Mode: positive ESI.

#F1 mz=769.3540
strong (>30%): 769.352 [precursor]
medium (5-30%): 70.065 [C4H8N+] 183.150 [C10H19N2O+] 215.139 230.113 244.129 473.275
weak (<5%): 120.081 [C8H10N+] 211.144 337.222
Interpretation: Ion C39H50N6NaO9+, likely [M+Na]+ of C39H50N6O9; structure open. Class: Polypeptides. Another ion of the same compound would help confirm this. Eluted at 417 s.

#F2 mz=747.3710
strong (>30%): 70.065 [C4H8N+] 233.128 [C13H17N2O2+] 261.123 [C14H17N2O3+] 376.186 632.307 [C34H42N5O7+]
medium (5-30%): 86.096 [C5H12N+] 116.070 [C5H10NO2+] 136.076 [C8H10NO+] 234.131 279.134 604.312 747.370 [precursor]
weak (<5%): 211.144 231.112 372.191 469.244
Interpretation: Ion C39H51N6O9+, likely [M+H]+ of C39H50N6O9; structure open. Class: Polypeptides. Eluted at 420 s.
Ranked candidates for C39H50N6O9 [M+H]+: 0.18 CC(C)CC(NC(=O)C(Cc1ccccc1)NC(=O)C1CCC(=O)N1)C(=O)N1CCCC1C(=O)NC(Cc1ccc(O)cc1)C(=O)N1CCCC1C(=O)O (in silico); 0.82 none of these

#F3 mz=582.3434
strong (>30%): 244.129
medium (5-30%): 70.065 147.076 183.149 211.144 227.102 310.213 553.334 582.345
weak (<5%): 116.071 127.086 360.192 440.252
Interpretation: No annotation. Eluted at 434 s.

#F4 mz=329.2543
strong (>30%): 329.255 [precursor]
medium (5-30%): 70.065 [C4H8N+] 112.087 [C5H10N3+] 116.070 [C5H10NO2+] 141.012 144.044 [C9H6NO+] 158.092 [C6H12N3O2+] 175.119 [C6H15N4O2+] 270.206 [C15H28NO3+]
weak (<5%): 72.080 [C4H10N+] 85.101 [C6H13+] 95.085 [C7H11+] 115.087 [C5H11N2O+] 130.097 [C5H12N3O+] 187.018 255.022 312.227 [C16H30N3O3+]
Interpretation: Ion C16H33N4O3+, likely [M+H]+ of C16H32N4O3; structure open. Class: Carboxylic acids and derivatives. Eluted at 440 s.
Ranked candidates for C16H32N4O3 [M+H]+: 0.13 C10:0 N-Acyl Arginine, CCCCCCCCCC(=O)NC(CCCNC(=N)N)C(=O)O (in silico); 0.87 none of these

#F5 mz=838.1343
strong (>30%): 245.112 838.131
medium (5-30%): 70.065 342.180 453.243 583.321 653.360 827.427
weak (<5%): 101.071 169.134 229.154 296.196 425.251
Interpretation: Unassigned. Eluted at 457 s.

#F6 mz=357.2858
strong (>30%): 357.286 [precursor]
medium (5-30%): 70.065 [C4H8N+] 112.087 [C5H10N3+] 116.070 [C5H10NO2+] 130.097 [C5H12N3O+] 158.092 [C6H12N3O2+] 175.119 [C6H15N4O2+] 298.238 [C17H32NO3+] 355.263
weak (<5%): 81.070 [C6H9+] 85.101 [C6H13+] 95.085 [C7H11+] 107.086 183.175 [C12H23O+] 213.163 239.179
Interpretation: [M+H]+ of C18H36N4O3. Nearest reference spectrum Arg-C12:0, CCCCCCCCCCCC(=O)NC(CCCN=C(N)N)C(=O)O; the fit is partial, so an isomer is as likely. The spectrum does not place double bonds or branches. Belongs to Carboxylic acids and derivatives. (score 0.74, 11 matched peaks). Eluted at 542 s.

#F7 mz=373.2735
strong (>30%): 355.263 [C24H35O2+] 373.273 [precursor]
medium (5-30%): 107.086 [C8H11+] 119.085 [C9H11+] 145.101 [C11H13+] 159.117 [C12H15+] 171.115 [C13H15+] 185.133 [C14H17+] 199.148 [C15H19+] 213.163 [C16H21+] 239.180 [C18H23+] 254.203
weak (<5%): 81.070 131.085 [C10H11+]
Interpretation: The ion is C24H37O3+. Class: Steroids and steroid derivatives. Eluted at 542 s.

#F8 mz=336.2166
strong (>30%): 136.076 [C8H10NO+ tyrosine immonium] 182.081 [C9H12NO3+ (*NC(Cc1ccc(O)cc1)C(=O)O)]
medium (5-30%): 91.055 [C7H7+ benzyl/tropylium] 123.044 [C7H7O2+] 147.044 [C9H7O2+] 165.054 [C9H9O3+ (*C(Cc1ccc(O)cc1)C(=O)O)]
weak (<5%): 336.215 [precursor]
Interpretation: Putatively C10:0 N-Acyl Tyrosine (C19H29NO4, [M+H]+): CCCCCCCCCC(=O)NC(Cc1ccc(O)cc1)C(=O)O. Compound class: Organic acids and derivatives > Carboxylic acids and derivatives. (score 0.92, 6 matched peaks). Eluted at 584 s.

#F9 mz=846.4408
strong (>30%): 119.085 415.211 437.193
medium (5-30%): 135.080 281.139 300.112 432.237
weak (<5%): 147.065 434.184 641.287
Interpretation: Unassigned. Eluted at 613 s.

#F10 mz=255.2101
strong (>30%): 131.085 [C10H11+] 173.132 [C13H17+]
medium (5-30%): 185.132 [C14H17+]
weak (<5%): 117.069 [C9H9+]
Interpretation: The ion is C19H27+. Eluted at 783 s.
Ranked candidates: 0.31 18-Norabieta-8,11,13-trien-4-ol, CC(C)c1ccc2c(c1)CCC1C(C)(O)CCCC21C as [M+H-H2O]+; 0.06 CC1=CCCC2(C)c3ccc(C(C)C)cc3CCC12 as [M+H]+ (in silico); 0.04 CC1=CCC2(C)c3ccc(C(C)C)cc3CCC2C1 as [M+H]+; 0.59 none of these

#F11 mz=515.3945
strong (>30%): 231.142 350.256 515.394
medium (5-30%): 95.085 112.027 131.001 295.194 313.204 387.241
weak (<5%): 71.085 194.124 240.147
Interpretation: No confident match or formula. Eluted at 881 s.

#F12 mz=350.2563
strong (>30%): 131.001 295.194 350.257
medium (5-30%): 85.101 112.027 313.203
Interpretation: No annotation. Eluted at 884 s.

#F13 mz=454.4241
strong (>30%): 394.404 [C26H52NO+] 436.414 [C28H54NO2+]
medium (5-30%): 86.060 [C4H8NO+] 366.408 [C25H52N+]
weak (<5%): 376.394 [C26H50N+]
Interpretation: Ion C28H56NO3+, likely [M+H]+ of C28H55NO3; structure open. Eluted at 1182 s.
Ranked candidates for C28H55NO3 [M+H]+: 0.12 CCCCCCCCCCCCCCCCCCCCCCCC(=O)C(CO)NC(C)=O (in silico); 0.88 none of these

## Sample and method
Organism or sample type: Burkholderia cenocepacia
Instrument: impact II
Preparation in this study: Cultures extracted by ethyl acetate liquid-liquid or C18 SPE; dried extracts in 80% MeOH; Kinetex C18 UHPLC, water/MeCN with formic acid, Bruker Impact II Qq-TOF, positive ESI, data-dependent MS/MS.
Treatment: vehicle (DMSO)
Extract: C18 solid-phase extraction
Time: 24 h
Strain: K56-2
Medium: LB
Data set: Burkholderia trimethoprim SCFM2vsLB
Tags: Burkholderia cenocepacia, artificial CF sputum media, trimethoprim
MassIVE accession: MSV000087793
